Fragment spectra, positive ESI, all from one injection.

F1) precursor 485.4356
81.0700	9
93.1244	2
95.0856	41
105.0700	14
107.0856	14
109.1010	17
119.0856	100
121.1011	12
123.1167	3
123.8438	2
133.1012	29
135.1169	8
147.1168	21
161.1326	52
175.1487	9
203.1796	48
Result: The ion is best explained as C33H57O2+. Observed at 20.5 min.
Peaks:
- 203.1796: C15H23+
- 175.1487: C13H19+
- 161.1326: C12H17+
- 147.1168: C11H15+
- 135.1169: C10H15+
- 133.1012: C10H13+
- 121.1011: C9H13+
- 119.0856: C9H11+
- 109.1010: C8H13+
- 107.0856: C8H11+
- 105.0700: C8H9+
- 95.0856: C7H11+
- 81.0700: C6H9+

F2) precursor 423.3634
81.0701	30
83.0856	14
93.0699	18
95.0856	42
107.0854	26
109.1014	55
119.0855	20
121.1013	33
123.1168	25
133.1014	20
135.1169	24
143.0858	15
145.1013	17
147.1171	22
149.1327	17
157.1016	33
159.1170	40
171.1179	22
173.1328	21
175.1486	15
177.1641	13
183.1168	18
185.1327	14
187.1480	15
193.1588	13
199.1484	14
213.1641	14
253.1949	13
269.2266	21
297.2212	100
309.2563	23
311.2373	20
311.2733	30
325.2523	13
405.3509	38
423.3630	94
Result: Composition C30H47O+; not identified further. Observed at 20.0 min.
Peaks:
- 423.3630: precursor
- 405.3509: C30H45+
- 325.2523: C23H33O+
- 311.2733: C23H35+
- 311.2373: C22H31O+
- 309.2563: C23H33+
- 297.2212: C21H29O+
- 269.2266: C20H29+
- 253.1949: C19H25+
- 213.1641: C16H21+
- 199.1484: C15H19+
- 193.1588: C13H21O+
- 187.1480: C14H19+
- 185.1327: C14H17+
- 183.1168: C14H15+
- 177.1641: C13H21+
- 175.1486: C13H19+
- 173.1328: C13H17+
- 171.1179: C13H15+
- 159.1170: C12H15+
- 157.1016: C12H13+
- 149.1327: C11H17+
- 147.1171: C11H15+
- 145.1013: C11H13+
- 143.0858: C11H11+
- 135.1169: C10H15+
- 133.1014: C10H13+
- 123.1168: C9H15+
- 121.1013: C9H13+
- 119.0855: C9H11+
- 109.1014: C8H13+
- 107.0854: C8H11+
- 95.0856: C7H11+
- 93.0699: C7H9+
- 83.0856: C6H11+
- 81.0701: C6H9+

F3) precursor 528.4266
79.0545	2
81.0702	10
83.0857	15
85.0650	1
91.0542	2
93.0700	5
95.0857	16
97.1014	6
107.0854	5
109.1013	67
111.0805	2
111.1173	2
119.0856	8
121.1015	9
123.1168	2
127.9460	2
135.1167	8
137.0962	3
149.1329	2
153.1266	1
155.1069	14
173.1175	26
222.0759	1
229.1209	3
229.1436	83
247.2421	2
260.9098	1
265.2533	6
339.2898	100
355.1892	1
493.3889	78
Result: Likely formula C30H54O6 ([M+NH4]+, ion C30H58NO6+). Observed at 20.1 min.
Peaks:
- 493.3889: C30H53O5+
- 339.2898: C21H39O3+
- 265.2533: C18H33O+
- 229.1436: C12H21O4+
- 173.1175: C9H17O3+
- 155.1069: C9H15O2+
- 135.1167: C10H15+
- 121.1015: C9H13+
- 119.0856: C9H11+
- 109.1013: C8H13+
- 107.0854: C8H11+
- 97.1014: C7H13+
- 95.0857: C7H11+
- 93.0700: C7H9+
- 83.0857: C6H11+
- 81.0702: C6H9+

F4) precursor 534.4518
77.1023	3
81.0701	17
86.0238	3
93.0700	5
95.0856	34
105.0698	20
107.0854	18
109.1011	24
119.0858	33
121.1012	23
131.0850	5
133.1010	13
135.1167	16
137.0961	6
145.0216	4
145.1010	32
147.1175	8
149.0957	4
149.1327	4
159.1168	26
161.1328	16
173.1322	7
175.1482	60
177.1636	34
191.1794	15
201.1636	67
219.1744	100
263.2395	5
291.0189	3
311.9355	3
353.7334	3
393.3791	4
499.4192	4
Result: Composition C33H60NO4+; not identified further. Observed at 20.3 min.
Peaks:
- 219.1744: C15H23O+
- 201.1636: C15H21+
- 191.1794: C14H23+
- 177.1636: C13H21+
- 175.1482: C13H19+
- 173.1322: C13H17+
- 161.1328: C12H17+
- 159.1168: C12H15+
- 149.1327: C11H17+
- 147.1175: C11H15+
- 145.1010: C11H13+
- 137.0961: C9H13O+
- 135.1167: C10H15+
- 133.1010: C10H13+
- 131.0850: C10H11+
- 121.1012: C9H13+
- 119.0858: C9H11+
- 109.1011: C8H13+
- 107.0854: C8H11+
- 105.0698: C8H9+
- 95.0856: C7H11+
- 93.0700: C7H9+
- 81.0701: C6H9+

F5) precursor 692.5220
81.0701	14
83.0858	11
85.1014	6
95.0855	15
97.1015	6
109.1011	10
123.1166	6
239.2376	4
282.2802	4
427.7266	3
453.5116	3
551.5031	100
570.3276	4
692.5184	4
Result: Lipid: PE 32:0 (C37H74NO8P, [M+H]+). Observed at 20.3 min.
Peaks:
- 692.5184: precursor
- 551.5031: C35H67O4+
- 123.1166: C9H15+
- 109.1011: C8H13+
- 97.1015: C7H13+
- 95.0855: C7H11+
- 85.1014: C6H13+
- 83.0858: C6H11+
- 81.0701: C6H9+

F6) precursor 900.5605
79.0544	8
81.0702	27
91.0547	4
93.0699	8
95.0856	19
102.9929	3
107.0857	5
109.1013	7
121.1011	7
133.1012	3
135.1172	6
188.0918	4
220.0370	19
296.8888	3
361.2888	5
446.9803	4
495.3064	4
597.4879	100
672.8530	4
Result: Likely formula C47H82NO13P ([M+H]+, ion C47H83NO13P+). Class: Glycerophospholipids. Observed at 20.3 min.
Structure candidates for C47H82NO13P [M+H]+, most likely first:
- CCC=CCC=CCC=CCCCCCCCC(=O)OC(COC(=O)CCCCCCCC=CCC=CCCCCC)COP(=O)(O)OCCNCC1(O)OCC(O)C(O)C1O (in silico) 17%
- not listed 83%
Peaks:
- 220.0370: C7H11NO5P+
- 135.1172: C10H15+
- 121.1011: C9H13+
- 109.1013: C8H13+
- 107.0857: C8H11+
- 95.0856: C7H11+
- 93.0699: C7H9+
- 81.0702: C6H9+
- 79.0544: C6H7+

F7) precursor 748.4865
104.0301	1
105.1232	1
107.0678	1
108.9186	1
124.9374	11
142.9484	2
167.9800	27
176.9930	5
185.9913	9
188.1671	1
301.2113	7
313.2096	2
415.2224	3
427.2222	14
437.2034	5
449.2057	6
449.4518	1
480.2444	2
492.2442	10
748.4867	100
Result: Unknown. Observed at 20.3 min.

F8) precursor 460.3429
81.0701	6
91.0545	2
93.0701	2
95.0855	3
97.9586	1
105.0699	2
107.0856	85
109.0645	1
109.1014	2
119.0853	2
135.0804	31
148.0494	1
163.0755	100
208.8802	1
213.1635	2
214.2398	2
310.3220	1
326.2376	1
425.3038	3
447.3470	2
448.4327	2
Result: Composition C28H46NO4+; not identified further. Class: Fatty Acyls. Observed at 20.1 min.
Peaks:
- 163.0755: C10H11O2+
- 135.0804: C9H11O+
- 107.0856: C8H11+
- 81.0701: C6H9+

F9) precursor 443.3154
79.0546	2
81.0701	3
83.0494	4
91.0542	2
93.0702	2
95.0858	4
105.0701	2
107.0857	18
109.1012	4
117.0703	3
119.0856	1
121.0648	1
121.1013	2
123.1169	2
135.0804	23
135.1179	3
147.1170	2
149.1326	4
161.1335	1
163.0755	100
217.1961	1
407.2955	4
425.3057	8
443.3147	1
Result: Composition C28H43O4+; not identified further. Observed at 20.2 min.
Peaks:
- 443.3147: precursor
- 425.3057: C28H41O3+
- 163.0755: C10H11O2+
- 135.0804: C9H11O+
- 109.1012: C8H13+
- 107.0857: C8H11+
- 95.0858: C7H11+

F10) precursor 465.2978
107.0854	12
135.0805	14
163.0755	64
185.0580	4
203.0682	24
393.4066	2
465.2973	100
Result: Composition C28H42NaO4+; not identified further. Another ion of the same compound would help confirm this. Observed at 20.3 min.
Peaks:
- 465.2973: precursor
- 203.0682: C10H12NaO3+
- 185.0580: C10H10NaO2+
- 163.0755: C10H11O2+
- 135.0805: C9H11O+
- 107.0854: C8H11+

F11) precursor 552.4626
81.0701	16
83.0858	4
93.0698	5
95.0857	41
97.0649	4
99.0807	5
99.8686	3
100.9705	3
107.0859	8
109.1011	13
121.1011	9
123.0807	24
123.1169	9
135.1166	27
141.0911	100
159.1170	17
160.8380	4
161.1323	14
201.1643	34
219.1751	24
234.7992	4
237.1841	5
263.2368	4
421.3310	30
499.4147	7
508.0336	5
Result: Likely formula C33H58O5 ([M+NH4]+, ion C33H62NO5+). Observed at 20.0 min.
Peaks:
- 499.4147: C33H55O3+
- 421.3310: C26H45O4+
- 263.2368: C18H31O+
- 237.1841: C15H25O2+
- 219.1751: C15H23O+
- 201.1643: C15H21+
- 161.1323: C12H17+
- 159.1170: C12H15+
- 141.0911: C8H13O2+
- 135.1166: C10H15+
- 123.1169: C9H15+
- 123.0807: C8H11O+
- 121.1011: C9H13+
- 109.1011: C8H13+
- 107.0859: C8H11+
- 99.0807: C6H11O+
- 95.0857: C7H11+
- 93.0698: C7H9+
- 81.0701: C6H9+

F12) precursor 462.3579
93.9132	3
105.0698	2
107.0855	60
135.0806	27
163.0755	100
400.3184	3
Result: Composition C28H48NO4+; not identified further. Observed at 20.5 min.
Peaks:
- 163.0755: C10H11O2+
- 135.0806: C9H11O+
- 107.0855: C8H11+

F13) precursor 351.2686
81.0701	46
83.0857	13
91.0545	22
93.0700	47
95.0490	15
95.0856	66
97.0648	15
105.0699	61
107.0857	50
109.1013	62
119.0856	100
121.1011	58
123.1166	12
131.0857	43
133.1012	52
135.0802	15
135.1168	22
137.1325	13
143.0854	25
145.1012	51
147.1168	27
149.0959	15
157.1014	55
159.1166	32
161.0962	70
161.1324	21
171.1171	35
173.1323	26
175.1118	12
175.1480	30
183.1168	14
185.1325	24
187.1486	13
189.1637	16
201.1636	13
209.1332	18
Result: Composition C25H35O+; not identified further. Observed at 20.2 min.
Peaks:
- 209.1332: C16H17+
- 201.1636: C15H21+
- 189.1637: C14H21+
- 187.1486: C14H19+
- 185.1325: C14H17+
- 183.1168: C14H15+
- 175.1480: C13H19+
- 175.1118: C12H15O+
- 173.1323: C13H17+
- 171.1171: C13H15+
- 161.1324: C12H17+
- 161.0962: C11H13O+
- 159.1166: C12H15+
- 157.1014: C12H13+
- 149.0959: C10H13O+
- 147.1168: C11H15+
- 145.1012: C11H13+
- 143.0854: C11H11+
- 137.1325: C10H17+
- 135.1168: C10H15+
- 135.0802: C9H11O+
- 133.1012: C10H13+
- 131.0857: C10H11+
- 123.1166: C9H15+
- 121.1011: C9H13+
- 119.0856: C9H11+
- 109.1013: C8H13+
- 107.0857: C8H11+
- 105.0699: C8H9+
- 97.0648: C6H9O+
- 95.0856: C7H11+
- 95.0490: C6H7O+
- 93.0700: C7H9+
- 91.0545: C7H7+
- 83.0857: C6H11+
- 81.0701: C6H9+

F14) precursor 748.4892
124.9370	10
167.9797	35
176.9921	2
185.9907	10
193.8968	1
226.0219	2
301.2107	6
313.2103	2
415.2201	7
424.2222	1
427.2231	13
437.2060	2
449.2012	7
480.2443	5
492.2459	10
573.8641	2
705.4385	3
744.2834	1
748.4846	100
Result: No annotation. Observed at 20.1 min.

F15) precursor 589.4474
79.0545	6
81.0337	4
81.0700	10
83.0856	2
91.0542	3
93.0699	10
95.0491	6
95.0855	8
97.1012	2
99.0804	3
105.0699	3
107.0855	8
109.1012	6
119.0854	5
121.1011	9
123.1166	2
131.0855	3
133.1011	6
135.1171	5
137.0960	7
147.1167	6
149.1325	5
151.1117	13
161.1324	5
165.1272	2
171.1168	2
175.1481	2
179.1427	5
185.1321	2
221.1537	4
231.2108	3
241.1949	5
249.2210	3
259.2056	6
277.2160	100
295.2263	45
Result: Composition C36H61O6+; not identified further. Observed at 20.0 min.
Peaks:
- 295.2263: C18H31O3+
- 277.2160: C18H29O2+
- 259.2056: C18H27O+
- 241.1949: C18H25+
- 221.1537: C14H21O2+
- 179.1427: C12H19O+
- 161.1324: C12H17+
- 151.1117: C10H15O+
- 149.1325: C11H17+
- 147.1167: C11H15+
- 137.0960: C9H13O+
- 135.1171: C10H15+
- 133.1011: C10H13+
- 121.1011: C9H13+
- 119.0854: C9H11+
- 109.1012: C8H13+
- 107.0855: C8H11+
- 95.0855: C7H11+
- 95.0491: C6H7O+
- 93.0699: C7H9+
- 81.0700: C6H9+
- 81.0337: C5H5O+
- 79.0545: C6H7+

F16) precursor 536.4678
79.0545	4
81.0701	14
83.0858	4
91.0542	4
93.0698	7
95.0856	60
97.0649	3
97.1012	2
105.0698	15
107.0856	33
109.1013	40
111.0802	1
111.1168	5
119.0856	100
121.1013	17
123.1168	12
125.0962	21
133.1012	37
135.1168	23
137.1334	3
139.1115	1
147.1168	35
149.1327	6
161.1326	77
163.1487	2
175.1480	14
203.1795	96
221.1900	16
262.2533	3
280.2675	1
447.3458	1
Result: Likely formula C33H58O4 ([M+NH4]+, ion C33H62NO4+). Observed at 20.0 min.
Peaks:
- 221.1900: C15H25O+
- 203.1795: C15H23+
- 175.1480: C13H19+
- 161.1326: C12H17+
- 149.1327: C11H17+
- 147.1168: C11H15+
- 135.1168: C10H15+
- 133.1012: C10H13+
- 125.0962: C8H13O+
- 123.1168: C9H15+
- 121.1013: C9H13+
- 119.0856: C9H11+
- 111.1168: C8H15+
- 109.1013: C8H13+
- 107.0856: C8H11+
- 105.0698: C8H9+
- 95.0856: C7H11+
- 93.0698: C7H9+
- 91.0542: C7H7+
- 81.0701: C6H9+

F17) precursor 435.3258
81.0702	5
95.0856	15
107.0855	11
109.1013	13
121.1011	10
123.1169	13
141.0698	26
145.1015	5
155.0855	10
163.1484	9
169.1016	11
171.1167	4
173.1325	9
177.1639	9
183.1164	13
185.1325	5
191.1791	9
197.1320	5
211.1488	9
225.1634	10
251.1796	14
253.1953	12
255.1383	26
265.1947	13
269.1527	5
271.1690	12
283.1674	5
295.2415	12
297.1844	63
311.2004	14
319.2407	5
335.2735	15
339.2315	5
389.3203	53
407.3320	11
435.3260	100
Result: Composition C30H43O2+; not identified further. Observed at 20.1 min.
Peaks:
- 435.3260: precursor
- 407.3320: C29H43O+
- 389.3203: C29H41+
- 339.2315: C23H31O2+
- 335.2735: C25H35+
- 319.2407: C24H31+
- 311.2004: C21H27O2+
- 297.1844: C20H25O2+
- 295.2415: C22H31+
- 271.1690: C18H23O2+
- 269.1527: C18H21O2+
- 265.1947: C20H25+
- 255.1383: C17H19O2+
- 253.1953: C19H25+
- 251.1796: C19H23+
- 225.1634: C17H21+
- 211.1488: C16H19+
- 197.1320: C15H17+
- 191.1791: C14H23+
- 185.1325: C14H17+
- 183.1164: C14H15+
- 177.1639: C13H21+
- 173.1325: C13H17+
- 171.1167: C13H15+
- 169.1016: C13H13+
- 163.1484: C12H19+
- 155.0855: C12H11+
- 145.1015: C11H13+
- 141.0698: C11H9+
- 123.1169: C9H15+
- 121.1011: C9H13+
- 109.1013: C8H13+
- 107.0855: C8H11+
- 95.0856: C7H11+
- 81.0702: C6H9+

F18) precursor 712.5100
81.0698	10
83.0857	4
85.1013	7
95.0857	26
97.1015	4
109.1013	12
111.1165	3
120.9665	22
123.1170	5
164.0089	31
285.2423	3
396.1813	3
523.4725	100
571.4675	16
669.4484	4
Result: PG 30:0, C36H71O10P, [M+NH4]+; phosphatidylglycerol (or its isomer BMP) by its class-specific fragments. Observed at 20.0 min.
Peaks:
- 523.4725: C33H63O4+
- 123.1170: C9H15+
- 109.1013: C8H13+
- 95.0857: C7H11+
- 85.1013: C6H13+
- 81.0698: C6H9+

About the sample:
Organism: Fusarium culmorum
Acquired on: Q-Exactive
Preparation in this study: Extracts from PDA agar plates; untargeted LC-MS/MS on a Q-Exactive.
Treatment: monoculture
Medium: PDA agar
Title: Fusarium - Serratia Interaction
